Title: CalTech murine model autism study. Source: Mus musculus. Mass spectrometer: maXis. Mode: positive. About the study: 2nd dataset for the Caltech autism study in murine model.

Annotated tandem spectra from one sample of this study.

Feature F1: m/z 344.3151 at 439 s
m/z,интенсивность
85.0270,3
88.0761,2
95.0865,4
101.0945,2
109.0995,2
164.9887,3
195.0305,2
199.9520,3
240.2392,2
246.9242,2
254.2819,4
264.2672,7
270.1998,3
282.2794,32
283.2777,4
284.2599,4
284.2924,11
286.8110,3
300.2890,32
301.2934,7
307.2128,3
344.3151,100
The ion is C20H42NO3+.
Peak assignments: 88.0761 C4H10NO+; 95.0865 C7H11+; 282.2794 C18H36NO+; 300.2890 C18H38NO2+; 344.3151 precursor

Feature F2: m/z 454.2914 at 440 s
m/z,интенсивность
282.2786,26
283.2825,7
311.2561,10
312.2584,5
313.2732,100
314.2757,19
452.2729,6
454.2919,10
lysophosphatidylethanolamine; LPE 16:0; C21H44NO7P; [M+H]+.
Peak assignments: 282.2786 C18H36NO+; 313.2732 C19H37O3+; 454.2919 precursor

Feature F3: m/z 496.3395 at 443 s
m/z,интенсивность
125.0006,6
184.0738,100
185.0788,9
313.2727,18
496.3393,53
The ion is C24H51NO7P+.
Peak assignments: 125.0006 C2H6O4P+; 184.0738 C5H15NO4P+; 313.2727 C19H37O3+; 496.3393 precursor

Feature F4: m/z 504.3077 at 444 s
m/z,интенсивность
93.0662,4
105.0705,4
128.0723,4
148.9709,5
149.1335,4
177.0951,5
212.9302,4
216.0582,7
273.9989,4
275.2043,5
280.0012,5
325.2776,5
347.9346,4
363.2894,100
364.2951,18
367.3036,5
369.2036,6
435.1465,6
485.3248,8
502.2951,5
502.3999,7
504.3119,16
Level 3: LPE 20:3 | C25H46NO7P | [M+H]+.
Peak assignments: 105.0705 C8H9+; 363.2894 C23H39O3+; 369.2036 C16H34O7P+; 504.3119 precursor

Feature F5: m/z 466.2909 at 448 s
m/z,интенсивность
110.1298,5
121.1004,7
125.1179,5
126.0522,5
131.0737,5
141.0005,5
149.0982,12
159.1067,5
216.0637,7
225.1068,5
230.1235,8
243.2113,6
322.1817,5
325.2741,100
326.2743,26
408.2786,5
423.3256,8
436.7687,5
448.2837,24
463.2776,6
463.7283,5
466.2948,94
Level 3: LPE 17:1 | C22H44NO7P | [M+H]+.
Peak assignments: 121.1004 C9H13+; 216.0637 C5H15NO6P+; 243.2113 C18H27+; 325.2741 C20H37O3+; 448.2837 C22H43NO6P+; 466.2948 precursor

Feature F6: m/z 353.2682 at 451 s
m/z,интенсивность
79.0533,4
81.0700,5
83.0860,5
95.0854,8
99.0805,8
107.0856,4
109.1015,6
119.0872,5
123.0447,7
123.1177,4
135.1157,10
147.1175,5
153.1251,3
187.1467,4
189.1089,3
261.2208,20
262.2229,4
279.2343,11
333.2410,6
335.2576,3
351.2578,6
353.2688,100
The ion is C21H37O4+.
Peak assignments: 79.0533 C6H7+; 81.0700 C6H9+; 83.0860 C6H11+; 95.0854 C7H11+; 99.0805 C6H11O+; 107.0856 C8H11+; 109.1015 C8H13+; 123.0447 C7H7O2+; 123.1177 C9H15+; 147.1175 C11H15+; 261.2208 C18H29O+; 335.2576 C21H35O3+; 353.2688 precursor

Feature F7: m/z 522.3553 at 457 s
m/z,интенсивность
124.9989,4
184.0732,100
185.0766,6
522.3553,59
The ion is C26H53NO7P+.
Peak assignments: 124.9989 C2H6O4P+; 184.0732 C5H15NO4P+; 522.3553 precursor

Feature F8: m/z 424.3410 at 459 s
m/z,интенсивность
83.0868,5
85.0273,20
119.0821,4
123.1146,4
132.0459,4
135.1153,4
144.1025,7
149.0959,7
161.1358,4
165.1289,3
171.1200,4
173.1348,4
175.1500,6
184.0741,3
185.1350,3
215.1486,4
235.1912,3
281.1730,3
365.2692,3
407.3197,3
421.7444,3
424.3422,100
Level 3: CAR 18:2 | C25H45NO4 | [M+H]+. Double-bond position and branching are not determined.
Peak assignments: 144.1025 C7H14NO2+; 149.0959 C10H13O+; 235.1912 C12H27O4+; 365.2692 C22H37O4+; 424.3422 precursor

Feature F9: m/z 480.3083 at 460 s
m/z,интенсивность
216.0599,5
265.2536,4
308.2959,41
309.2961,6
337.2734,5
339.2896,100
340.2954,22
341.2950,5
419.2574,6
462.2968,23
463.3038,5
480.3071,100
[M+H]+ of LPE 18:1, C23H46NO7P (rule-based lipid annotation).
Peak assignments: 308.2959 C20H38NO+; 337.2734 C21H37O3+; 339.2896 C21H39O3+; 462.2968 C23H45NO6P+; 480.3071 precursor

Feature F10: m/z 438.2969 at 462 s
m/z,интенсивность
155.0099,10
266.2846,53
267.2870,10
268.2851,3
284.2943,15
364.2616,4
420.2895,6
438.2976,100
[M+H]+ of C21H44NO6P. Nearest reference: LPE O-16:1; the fit is partial.
Peak assignments: 155.0099 C3H8O5P+; 266.2846 C18H36N+; 284.2943 C18H38NO+; 364.2616 C18H39NO4P+; 438.2976 precursor

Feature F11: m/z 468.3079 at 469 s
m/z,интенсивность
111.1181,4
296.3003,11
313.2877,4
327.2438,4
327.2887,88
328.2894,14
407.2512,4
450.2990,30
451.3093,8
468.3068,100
Lipid: LPE 17:0 (C22H46NO7P, [M+H]+).
Peak assignments: 327.2887 C20H39O3+; 450.2990 C22H45NO6P+; 468.3068 precursor

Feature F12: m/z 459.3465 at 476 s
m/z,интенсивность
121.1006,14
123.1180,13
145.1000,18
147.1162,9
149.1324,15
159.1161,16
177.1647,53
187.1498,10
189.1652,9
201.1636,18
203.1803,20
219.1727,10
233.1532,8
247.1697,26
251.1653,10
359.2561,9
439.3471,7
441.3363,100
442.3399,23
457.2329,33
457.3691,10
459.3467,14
Ion C29H47O4+, likely [M+H]+ of C29H46O4; structure open.
Peak assignments: 121.1006 C9H13+; 147.1162 C11H15+; 149.1324 C11H17+; 159.1161 C12H15+; 177.1647 C13H21+; 201.1636 C15H21+; 203.1803 C15H23+; 233.1532 C15H21O2+; 247.1697 C16H23O2+; 441.3363 C29H45O3+; 459.3467 precursor

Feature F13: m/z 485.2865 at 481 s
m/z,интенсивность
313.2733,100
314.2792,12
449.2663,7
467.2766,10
Lipid LPG 16:0 (C22H45O9P, [M+H]+), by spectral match.
Peak assignments: 313.2733 C19H37O3+; 449.2663 C22H42O7P+

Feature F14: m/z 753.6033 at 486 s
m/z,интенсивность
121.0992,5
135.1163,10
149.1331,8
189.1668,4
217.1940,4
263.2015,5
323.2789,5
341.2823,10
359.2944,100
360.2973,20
The ion is C48H81O6+.
Peak assignments: 135.1163 C10H15+; 149.1331 C11H17+; 359.2944 C24H39O2+

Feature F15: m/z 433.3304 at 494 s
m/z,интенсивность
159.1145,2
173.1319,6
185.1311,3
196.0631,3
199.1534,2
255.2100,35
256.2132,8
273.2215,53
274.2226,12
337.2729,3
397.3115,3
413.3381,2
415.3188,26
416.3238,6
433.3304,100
Ion C27H45O4+, likely [M+H]+ of C27H44O4; structure open.
Peak assignments: 173.1319 C13H17+; 255.2100 C19H27+; 273.2215 C19H29O+; 337.2729 C21H37O3+; 433.3304 precursor

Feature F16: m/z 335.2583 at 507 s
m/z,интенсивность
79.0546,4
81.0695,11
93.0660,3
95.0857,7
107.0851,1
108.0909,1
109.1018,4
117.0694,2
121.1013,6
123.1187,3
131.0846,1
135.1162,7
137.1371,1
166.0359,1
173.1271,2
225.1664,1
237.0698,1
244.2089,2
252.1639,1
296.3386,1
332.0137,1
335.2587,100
The ion is C21H35O3+.
Peak assignments: 79.0546 C6H7+; 81.0695 C6H9+; 95.0857 C7H11+; 107.0851 C8H11+; 109.1018 C8H13+; 117.0694 C9H9+; 121.1013 C9H13+; 131.0846 C10H11+; 135.1162 C10H15+; 335.2587 precursor

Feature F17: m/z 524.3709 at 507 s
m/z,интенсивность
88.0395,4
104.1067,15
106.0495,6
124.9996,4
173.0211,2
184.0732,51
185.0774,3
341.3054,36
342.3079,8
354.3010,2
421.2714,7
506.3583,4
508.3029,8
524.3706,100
[M+H]+ of LPC 18:0, C26H54NO7P (rule-based lipid annotation).
Peak assignments: 88.0395 C3H6NO2+; 104.1067 C5H14NO+; 106.0495 C3H8NO3+; 124.9996 C2H6O4P+; 173.0211 C3H10O6P+; 184.0732 C5H15NO4P+; 341.3054 C21H41O3+; 354.3010 C21H40NO3+; 421.2714 C21H42O6P+; 524.3706 precursor

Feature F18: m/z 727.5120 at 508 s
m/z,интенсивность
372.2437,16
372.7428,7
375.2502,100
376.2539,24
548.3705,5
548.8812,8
The ion is C42H72NaO8+.
Peak assignments: 372.2437 C27H32O+•; 375.2502 C21H36NaO4+

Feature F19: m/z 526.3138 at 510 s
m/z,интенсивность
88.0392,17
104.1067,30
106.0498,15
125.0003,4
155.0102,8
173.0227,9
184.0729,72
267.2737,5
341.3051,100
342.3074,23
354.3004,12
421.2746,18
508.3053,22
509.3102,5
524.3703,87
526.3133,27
Lipid LPS 18:0 (C24H48NO9P, [M+H]+); chains and positions are not fixed.
Peak assignments: 88.0392 C3H6NO2+; 104.1067 C5H14NO+; 106.0498 C3H8NO3+; 125.0003 C2H6O4P+; 155.0102 C3H8O5P+; 184.0729 C5H15NO4P+; 341.3051 C21H41O3+; 354.3004 C21H40NO3+; 526.3133 precursor

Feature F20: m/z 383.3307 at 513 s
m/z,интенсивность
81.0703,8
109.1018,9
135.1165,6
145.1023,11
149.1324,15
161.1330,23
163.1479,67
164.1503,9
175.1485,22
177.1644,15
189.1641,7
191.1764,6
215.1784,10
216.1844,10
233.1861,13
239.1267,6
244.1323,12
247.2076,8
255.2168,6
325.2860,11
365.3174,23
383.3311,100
The ion is C27H43O+.
Peak assignments: 81.0703 C6H9+; 109.1018 C8H13+; 135.1165 C10H15+; 149.1324 C11H17+; 161.1330 C12H17+; 163.1479 C12H19+; 175.1485 C13H19+; 177.1644 C13H21+; 189.1641 C14H21+; 215.1784 C16H23+; 383.3311 precursor

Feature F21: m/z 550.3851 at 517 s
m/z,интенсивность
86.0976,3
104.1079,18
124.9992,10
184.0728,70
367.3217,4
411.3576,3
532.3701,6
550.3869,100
Level 3: LPC 20:1 | C28H56NO7P | [M+H]+.
Peak assignments: 104.1079 C5H14NO+; 124.9992 C2H6O4P+; 184.0728 C5H15NO4P+; 367.3217 C23H43O3+; 550.3869 precursor

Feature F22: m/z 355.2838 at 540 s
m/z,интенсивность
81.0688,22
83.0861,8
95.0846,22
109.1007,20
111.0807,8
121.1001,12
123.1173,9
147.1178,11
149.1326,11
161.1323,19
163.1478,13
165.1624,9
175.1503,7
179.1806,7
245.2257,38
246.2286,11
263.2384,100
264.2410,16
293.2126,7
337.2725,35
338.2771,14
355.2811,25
Lipid MG 18:2 (C21H38O4, [M+H]+), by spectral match.
Peak assignments: 83.0861 C6H11+; 95.0846 C7H11+; 109.1007 C8H13+; 111.0807 C7H11O+; 123.1173 C9H15+; 149.1326 C11H17+; 161.1323 C12H17+; 163.1478 C12H19+; 245.2257 C18H29+; 337.2725 C21H37O3+; 355.2811 precursor

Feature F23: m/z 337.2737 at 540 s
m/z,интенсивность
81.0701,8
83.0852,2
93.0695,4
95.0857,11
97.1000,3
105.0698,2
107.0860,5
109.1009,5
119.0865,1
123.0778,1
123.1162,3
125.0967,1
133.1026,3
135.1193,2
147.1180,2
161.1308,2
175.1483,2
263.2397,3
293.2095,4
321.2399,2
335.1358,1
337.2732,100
The ion is C21H37O3+.
Peak assignments: 81.0701 C6H9+; 83.0852 C6H11+; 93.0695 C7H9+; 95.0857 C7H11+; 105.0698 C8H9+; 107.0860 C8H11+; 109.1009 C8H13+; 119.0865 C9H11+; 123.1162 C9H15+; 125.0967 C8H13O+; 175.1483 C13H19+; 337.2732 precursor
Structure candidates for C21H36O3 [M+H]+, most likely first: Pregnanetriol, CC(O)C1(O)CCC2C3CCC4CC(O)CCC4(C)C3CCC21C 0.30; oxiran-2-ylmethyl (9Z,12Z)-octadeca-9,12-dienoate, CCCCCC=CCC=CCCCCCCCC(=O)OCC1CO1 0.05; CC12CC(CO)C(O)CC1CCC1C2CCC2(C)C1CCC2(C)O 0.05; something else 0.60

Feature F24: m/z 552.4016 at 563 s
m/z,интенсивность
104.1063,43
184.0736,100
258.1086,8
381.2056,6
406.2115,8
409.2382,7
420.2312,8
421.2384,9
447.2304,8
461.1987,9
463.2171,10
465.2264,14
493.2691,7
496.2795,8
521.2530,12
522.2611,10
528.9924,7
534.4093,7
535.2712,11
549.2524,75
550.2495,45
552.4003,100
LPC 20:0, C28H58NO7P, [M+H]+; lysophosphatidylcholine by its class-specific fragments.
Peak assignments: 104.1063 C5H14NO+; 184.0736 C5H15NO4P+; 552.4003 precursor

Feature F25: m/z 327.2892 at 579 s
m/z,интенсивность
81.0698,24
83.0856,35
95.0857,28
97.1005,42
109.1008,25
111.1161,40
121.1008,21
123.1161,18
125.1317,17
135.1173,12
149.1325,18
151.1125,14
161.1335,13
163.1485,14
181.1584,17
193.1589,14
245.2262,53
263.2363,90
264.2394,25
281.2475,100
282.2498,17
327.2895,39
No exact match. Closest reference: FA 18:2 ethyl ester ([M+H]+ 309.2788), shifted by +18.0106 (+H2O). Ion formula C20H39O3+. Reads as water added: a hydrated form, or a less dehydrated ion of the same compound. Treat the relationship as a lead only.
Peak assignments: 81.0698 C6H9+; 83.0856 C6H11+; 95.0857 C7H11+; 97.1005 C7H13+; 109.1008 C8H13+; 111.1161 C8H15+; 121.1008 C9H13+; 123.1161 C9H15+; 125.1317 C9H17+; 135.1173 C10H15+; 149.1325 C11H17+; 151.1125 C10H15O+; 163.1485 C12H19+; 181.1584 C12H21O+; 245.2262 C18H29+; 263.2363 C18H31O+; 281.2475 C18H33O2+; 327.2895 precursor
